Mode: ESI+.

Scan(Spectrum="S1", PrecMz=197.1173, Charge="1+", peakList=[(91.0543, 0.06, "C7H7+ (loss of C4H10O3)"), (93.0699, 0.11, "C7H9+ (loss of C4H8O3)"), (95.0491, 0.08, "C6H7O+ (loss of C5H10O2)"), (95.0855, 0.05, "C7H11+ (loss of C4H6O3)"), (105.0700, 0.07, "C8H9+ (loss of C3H8O3)"), (107.0855, 0.33, "C8H11+ (loss of C3H6O3)"), (109.0649, 0.05, "C7H9O+ (loss of C4H8O2)"), (109.1010, 0.07, "C8H13+ (loss of C3H4O3)"), (119.0857, 0.06, "C9H11+ (loss of C2H6O3)"), (121.0647, 0.06, "C8H9O+ (loss of C3H8O2)"), (123.0442, 0.04, "C7H7O2+ (loss of C4H10O)"), (123.0805, 0.05), (133.1011, 0.34, "C10H13+ (loss of CH2O2 + H2O)"), (135.1167, 0.52, "C10H15+ (loss of CH2O3)"), (137.0599, 0.10, "C8H9O2+ (loss of C3H8O)"), (137.0962, 0.09, "C9H13O+ (loss of C2H4O2)"), (141.0545, 0.06), (151.0752, 0.05, "C9H11O2+ (loss of C2H6O)"), (151.1116, 0.08, "C10H15O+ (loss of CH2O2)"), (155.0450, 0.05), (155.1070, 0.05), (161.0960, 0.29, "C11H13O+ (loss of 2 H2O)"), (179.0839, 0.08), (179.1064, 1.00, "C11H15O2+ (loss of H2O)"), (197.1154, 0.47, "precursor")])
Interpretation: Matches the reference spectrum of Loliolide. Formula C11H16O3, ion [M+H]+, structure CC1(C)CC(O)CC2(C)OC(=O)C=C12. Belongs to Benzofurans. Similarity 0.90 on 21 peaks. Eluted at 1.0 min.

Scan(Spectrum="S2", PrecMz=207.1130, Charge="1+", peakList=[(81.0336, 0.02, "C5H5O+ (loss of C6H10N2O)"), (85.0284, 0.02, "C4H5O2+ (loss of C7H10N2)"), (95.0489, 0.02, "C6H7O+ (loss of C5H8N2O)"), (96.0443, 0.02, "C5H6NO+ (loss of C6H9NO)"), (105.0698, 0.03, "C8H9+ (loss of C3H6N2O2)"), (107.0854, 0.03, "C8H11+ (loss of C3H4N2O2)"), (109.0646, 0.03, "C7H9O+ (loss of C4H6N2O)"), (119.0852, 0.03, "C9H11+ (loss of C2H4N2O2)"), (121.1010, 0.02), (123.0802, 0.02), (125.0235, 0.04), (130.0650, 0.02, "C9H8N+ (loss of C2H7NO2)"), (133.1009, 0.02, "C10H13+ (loss of CH2N2O2)"), (136.0755, 0.02, "C8H10NO+ (loss of C3H5NO)"), (137.0598, 0.02, "C8H9O2+ (loss of C3H6N2)"), (137.0959, 0.02, "C9H13O+ (loss of C2H2N2O)"), (146.0598, 0.04, "C9H8NO+ (loss of C2H7NO)"), (147.0807, 0.03, "C10H11O+ (loss of CH4N2O)"), (147.1170, 0.04), (149.0961, 0.05, "C10H13O+ (loss of CH2N2O)"), (151.0756, 0.04, "C9H11O2+ (loss of C2H4N2)"), (158.0601, 0.05, "C10H8NO+ (loss of CH7NO)"), (161.0120, 0.03), (161.0958, 0.04), (161.1322, 0.02), (165.1272, 0.05), (171.1167, 0.02), (176.0705, 0.06, "C10H10NO2+ (loss of CH5N)"), (179.0446, 0.02), (179.0815, 0.02, "C9H11N2O2+ (loss of C2H4)"), (179.1179, 0.02, "C10H15N2O+ (loss of CO)"), (189.0655, 0.03), (189.1026, 0.22, "C11H13N2O+ (loss of H2O)"), (189.1260, 0.05), (190.0854, 0.02, "C11H12NO2+ (loss of NH3)"), (207.1126, 1.00, "precursor")])
Interpretation: Ion C11H15N2O2+, likely [M+H]+ of C11H14N2O2; structure open. Eluted at 1.1 min.

Scan(Spectrum="S3", PrecMz=360.2131, Charge="1+", peakList=[(84.0807, 0.01, "C5H10N+"), (100.0392, 0.05, "C4H6NO2+"), (116.0706, 0.01, "C5H10NO2+"), (126.1276, 0.05, "C8H16N+"), (143.1542, 0.03, "C8H19N2+"), (154.0863, 0.15, "C8H12NO2+"), (172.0967, 0.24, "C8H14NO3+ (loss of C8H16N2O3)"), (189.1232, 0.04, "C8H17N2O3+ (loss of C8H13NO3)"), (225.1603, 0.02, "C12H21N2O2+ (loss of C4H9NO4)"), (243.1702, 0.16, "C12H23N2O3+ (loss of C4H7NO3)"), (260.1963, 0.06, "C12H26N3O3+ (loss of C4H4O3)"), (263.1349, 0.01), (316.1303, 0.02), (342.0709, 0.01), (342.1093, 0.01), (342.2020, 0.05, "C16H28N3O5+ (loss of H2O)"), (360.2142, 1.00, "precursor")])
Interpretation: Composition C16H30N3O6+; not identified further. Class: Carboxylic acids and derivatives. Eluted at 1.1 min.

Scan(Spectrum="S4", PrecMz=237.1237, Charge="1+", peakList=[(146.0600, 0.43, "C9H8NO+ (loss of C3H9NO2)"), (159.1167, 0.02), (191.0828, 0.03), (191.1038, 0.04), (193.1336, 0.02, "C11H17N2O+ (loss of CO2)"), (209.1288, 0.03, "C11H17N2O2+ (loss of CO)"), (219.0785, 0.04), (219.1124, 0.05, "C12H15N2O2+ (loss of H2O)"), (219.1378, 0.03), (237.1232, 1.00, "precursor")])
Interpretation: Composition C12H17N2O3+; not identified further. Eluted at 1.1 min.

Scan(Spectrum="S5", PrecMz=223.1080, Charge="1+", peakList=[(85.0283, 0.02, "C4H5O2+ (loss of C7H10N2O)"), (93.0698, 0.03, "C7H9+ (loss of C4H6N2O3)"), (95.0490, 0.02, "C6H7O+ (loss of C5H8N2O2)"), (97.0648, 0.03, "C6H9O+ (loss of C5H6N2O2)"), (105.0697, 0.02, "C8H9+ (loss of C3H6N2O3)"), (107.0857, 0.06, "C8H11+ (loss of C3H4N2O3)"), (121.1011, 0.04), (123.0803, 0.02), (125.0600, 0.04, "C7H9O2+ (loss of C4H6N2O)"), (125.0960, 0.03, "C8H13O+ (loss of C3H2N2O2)"), (135.0804, 0.02, "C9H11O+ (loss of C2H4N2O2)"), (135.1164, 0.02, "C10H15+ (loss of CN2O3)"), (139.0749, 0.03, "C8H11O2+ (loss of C3H4N2O)"), (145.1012, 0.04), (147.0803, 0.02, "C10H11O+ (loss of CH4N2O2)"), (149.0232, 0.07, "C8H5O3+ (loss of C3H10N2)"), (149.0595, 0.02, "C9H9O2+ (loss of C2H6N2O)"), (149.0959, 0.02, "C10H13O+ (loss of CH2N2O2)"), (159.1167, 0.03), (162.0789, 0.04, "C9H10N2O+•"), (163.0751, 0.02, "C10H11O2+ (loss of CH4N2O)"), (163.0869, 0.02, "C9H11N2O+ (loss of C2H4O2)"), (163.1116, 0.12), (165.0909, 0.03, "C10H13O2+ (loss of CH2N2O)"), (167.0701, 0.08, "C9H11O3+ (loss of C2H4N2)"), (176.0702, 0.02, "C10H10NO2+ (loss of CH5NO)"), (177.0540, 0.02, "C10H9O3+ (loss of CH6N2)"), (177.1024, 0.13, "C10H13N2O+ (loss of CH2O2)"), (177.1270, 0.02), (179.0810, 0.02, "C9H11N2O2+ (loss of C2H4O)"), (181.1218, 0.03), (191.0808, 0.03, "C10H11N2O2+ (loss of CH4O)"), (205.0626, 0.04), (205.0969, 0.19, "C11H13N2O2+ (loss of H2O)"), (205.1218, 0.06), (223.1079, 1.00, "precursor")])
Interpretation: Composition C11H15N2O3+; not identified further. Eluted at 1.3 min.

Scan(Spectrum="S6", PrecMz=264.1231, Charge="1+", peakList=[(100.1119, 0.02, "C6H14N+ (loss of C8H4O4)"), (104.1068, 0.01), (120.0804, 0.01, "C8H10N+ (loss of C6H8O4)"), (136.0755, 0.01, "C8H10NO+ (loss of C6H8O3)"), (148.0753, 0.01, "C9H10NO+ (loss of C5H8O3)"), (150.0912, 0.01, "C9H12NO+ (loss of C5H6O3)"), (151.0401, 0.01), (160.0756, 0.01, "C10H10NO+ (loss of C4H8O3)"), (160.1118, 0.01, "C11H14N+ (loss of C3H4O4)"), (162.0913, 0.01, "C10H12NO+ (loss of C4H6O3)"), (164.0703, 0.01, "C9H10NO2+ (loss of C5H8O2)"), (167.0814, 0.01), (174.0910, 0.01, "C11H12NO+ (loss of C3H6O3)"), (176.1065, 0.01, "C11H14NO+ (loss of C3H4O3)"), (178.0862, 0.01, "C10H12NO2+ (loss of C4H6O2)"), (183.0652, 0.01, "C9H11O4+ (loss of C5H7N)"), (190.0856, 0.01, "C11H12NO2+ (loss of C3H6O2)"), (190.1227, 0.01, "C12H16NO+ (loss of C2H2O3)"), (200.1067, 0.01, "C13H14NO+ (loss of CH2O2 + H2O)"), (202.0973, 0.01), (202.1222, 0.03, "C13H16NO+ (loss of CH2O3)"), (204.1026, 0.02, "C12H14NO2+ (loss of C2H4O2)"), (206.0812, 0.01, "C11H12NO3+ (loss of C3H6O)"), (206.1177, 0.01, "C12H16NO2+ (loss of C2H2O2)"), (218.0800, 0.01), (218.1153, 0.03), (219.1126, 0.01), (220.1081, 0.01), (220.1315, 0.01), (228.1020, 0.01, "C14H14NO2+ (loss of 2 H2O)"), (246.0873, 0.01), (246.1133, 0.06, "C14H16NO3+ (loss of H2O)"), (246.1503, 0.01), (247.0758, 0.01), (247.1087, 0.02), (264.1242, 1.00, "precursor")])
Interpretation: Composition C14H18NO4+; not identified further. Eluted at 1.7 min.

Scan(Spectrum="S7", PrecMz=303.1090, Charge="1+", peakList=[(95.0240, 0.05, "C4H3N2O+"), (96.0444, 0.52, "C5H6NO+"), (113.0345, 1.00, "C4H5N2O2+ (loss of C10H10N2O2)"), (208.0716, 0.77, "C9H10N3O3+ (loss of C5H5NO)")])
Interpretation: Ion C14H15N4O4+; neutral C14H14N4O4, RDBE 10; structure open. Eluted at 1.7 min.

Scan(Spectrum="S8", PrecMz=289.1183, Charge="1+", peakList=[(84.0808, 0.01, "C5H10N+"), (95.0493, 0.01, "C6H7O+ (loss of C9H10N2O3)"), (109.0649, 0.01, "C7H9O+ (loss of C8H8N2O3)"), (111.0440, 0.01, "C6H7O2+ (loss of C9H10N2O2)"), (113.0596, 0.01, "C6H9O2+ (loss of C9H8N2O2)"), (126.0911, 0.01, "C7H12NO+ (loss of C8H5NO3)"), (130.0870, 0.01, "C6H12NO2+ (loss of C9H5NO2)"), (133.1006, 0.01, "C10H13+ (loss of C5H4N2O4)"), (146.1173, 0.02), (149.0602, 0.01, "C9H9O2+ (loss of C6H8N2O2)"), (154.0500, 0.01, "C7H8NO3+ (loss of C8H9NO)"), (159.0804, 0.01, "C11H11O+ (loss of C4H6N2O3)"), (173.0956, 0.01, "C12H13O+ (loss of C3H4N2O3)"), (184.0983, 0.01), (185.1082, 0.01, "C12H13N2+ (loss of C3H4O4)"), (198.0779, 0.01, "C12H10N2O+•"), (199.1234, 0.01, "C13H15N2+ (loss of C2H2O4)"), (217.1324, 0.01), (227.0822, 0.01, "C13H11N2O2+ (loss of C2H6O2)"), (227.1172, 0.01, "C14H15N2O+ (loss of CH2O3)"), (229.0967, 0.01, "C13H13N2O2+ (loss of C2H4O2)"), (230.1032, 0.01), (243.0769, 0.02, "C13H11N2O3+ (loss of C2H6O)"), (243.1126, 0.02, "C14H15N2O2+ (loss of CH2O2)"), (244.1347, 0.01), (245.0902, 0.01), (245.1267, 0.03), (245.1656, 0.01), (270.9551, 0.01), (271.0732, 0.02), (271.1081, 0.05, "C15H15N2O3+ (loss of H2O)"), (271.1379, 0.01), (271.1693, 0.01), (272.0705, 0.01), (272.1031, 0.01), (289.1197, 1.00, "precursor")])
Interpretation: Composition C15H17N2O4+; not identified further. Eluted at 1.9 min.
Candidates for C15H16N2O4 [M+H]+, with the chance of each: 0.25 Apaziquone, Cn1c(C=CCO)c(CO)c2c1C(=O)C=C(N1CC1)C2=O; 0.04 CC1=NC(=Cc2[nH]c(C)c(C(=O)O)c2C)C(C)=C1C(=O)O; 0.71 other

Scan(Spectrum="S9", PrecMz=197.1180, Charge="1+", peakList=[(81.0701, 0.03, "C6H9+ (loss of C5H8O3)"), (91.0542, 0.03, "C7H7+ (loss of C4H10O3)"), (93.0700, 0.06, "C7H9+ (loss of C4H8O3)"), (95.0492, 0.06, "C6H7O+ (loss of C5H10O2)"), (95.0854, 0.03, "C7H11+ (loss of C4H6O3)"), (98.0600, 0.03), (105.0699, 0.04, "C8H9+ (loss of C3H8O3)"), (107.0855, 0.19, "C8H11+ (loss of C3H6O3)"), (109.0648, 0.03, "C7H9O+ (loss of C4H8O2)"), (109.1013, 0.05, "C8H13+ (loss of C3H4O3)"), (119.0852, 0.03, "C9H11+ (loss of C2H6O3)"), (121.0648, 0.03, "C8H9O+ (loss of C3H8O2)"), (123.0806, 0.03), (133.1011, 0.17, "C10H13+ (loss of CH2O2 + H2O)"), (135.1167, 0.29, "C10H15+ (loss of CH2O3)"), (137.0595, 0.06, "C8H9O2+ (loss of C3H8O)"), (137.0962, 0.05, "C9H13O+ (loss of C2H4O2)"), (141.0548, 0.02), (151.0753, 0.04, "C9H11O2+ (loss of C2H6O)"), (151.1116, 0.05, "C10H15O+ (loss of CH2O2)"), (151.1230, 0.03), (153.0882, 0.13), (155.1068, 0.03), (161.0960, 0.15, "C11H13O+ (loss of 2 H2O)"), (179.0278, 0.03), (179.0811, 0.02), (179.1062, 0.54, "C11H15O2+ (loss of H2O)"), (180.0650, 0.03), (197.1153, 1.00, "precursor")])
Interpretation: Neutral formula C11H16O3 ([M+H]+); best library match Loliolide, SMILES CC1(C)CC(O)CC2(C)OC(=O)C=C12. (Benzofurans). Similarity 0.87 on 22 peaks. Eluted at 1.9 min.

Scan(Spectrum="S10", PrecMz=191.1179, Charge="1+", peakList=[(130.0652, 0.20, "C9H8N+ (loss of C2H7NO)"), (132.0444, 0.04, "C8H6NO+ (loss of C3H9N)"), (132.0808, 0.11, "C9H10N+ (loss of C2H5NO)"), (160.0757, 1.00, "C10H10NO+ (loss of CH5N)"), (173.1076, 0.07, "C11H13N2+ (loss of H2O)"), (191.1178, 0.89, "precursor")])
Interpretation: Level 2: alline | C11H14N2O | [M+H]+ | CN1CCC2(O)c3ccccc3NC12 Regioisomers cannot be ruled out by MS2. (Organoheterocyclic compounds / Indoles and derivatives). Eluted at 1.9 min.

Scan(Spectrum="S11", PrecMz=194.1176, Charge="1+", peakList=[(91.0542, 0.52, "C7H7+ (loss of C4H9NO2)"), (102.0550, 0.07, "C4H8NO2+ (loss of C7H8)"), (107.0491, 0.03, "C7H7O+ (loss of C4H9NO)"), (135.0440, 0.32, "C8H7O2+ (loss of C3H9N)"), (170.9731, 0.03), (176.0341, 0.04), (176.0695, 0.02), (194.1174, 1.00, "precursor")])
Interpretation: Composition C11H16NO2+; not identified further. Eluted at 2.0 min.
Candidates for C11H16NO2 [M]+, with the chance of each: 0.06 benzyl-(carboxymethyl)-dimethylazanium, C[N+](C)(CC(=O)O)Cc1ccccc1; 0.04 (4-carboxyphenyl)methyl-trimethylazanium, C[N+](C)(C)Cc1ccc(C(=O)O)cc1; 0.90 other

Scan(Spectrum="S12", PrecMz=191.1178, Charge="1+", peakList=[(130.0651, 0.20, "C9H8N+ (loss of C2H7NO)"), (132.0444, 0.05, "C8H6NO+ (loss of C3H9N)"), (132.0807, 0.11, "C9H10N+ (loss of C2H5NO)"), (148.0755, 0.04, "C9H10NO+ (loss of C2H5N)"), (160.0757, 1.00, "C10H10NO+ (loss of CH5N)"), (173.1075, 0.06, "C11H13N2+ (loss of H2O)"), (191.1178, 0.56, "precursor")])
Interpretation: C11H14N2O, seen as [M+H]+. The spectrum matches alline, CN1CCC2(O)c3ccccc3NC12 (MSI level 2). (Indoles and derivatives). Eluted at 2.0 min.

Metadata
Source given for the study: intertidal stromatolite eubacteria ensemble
Mass spectrometer: Q Exactive
Preparation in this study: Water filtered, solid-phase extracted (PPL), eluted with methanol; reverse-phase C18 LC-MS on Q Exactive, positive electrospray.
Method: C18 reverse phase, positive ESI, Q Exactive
Setting: stromatolite barrage pool
Material: pool water (dissolved organic matter)
Site: S4
Project: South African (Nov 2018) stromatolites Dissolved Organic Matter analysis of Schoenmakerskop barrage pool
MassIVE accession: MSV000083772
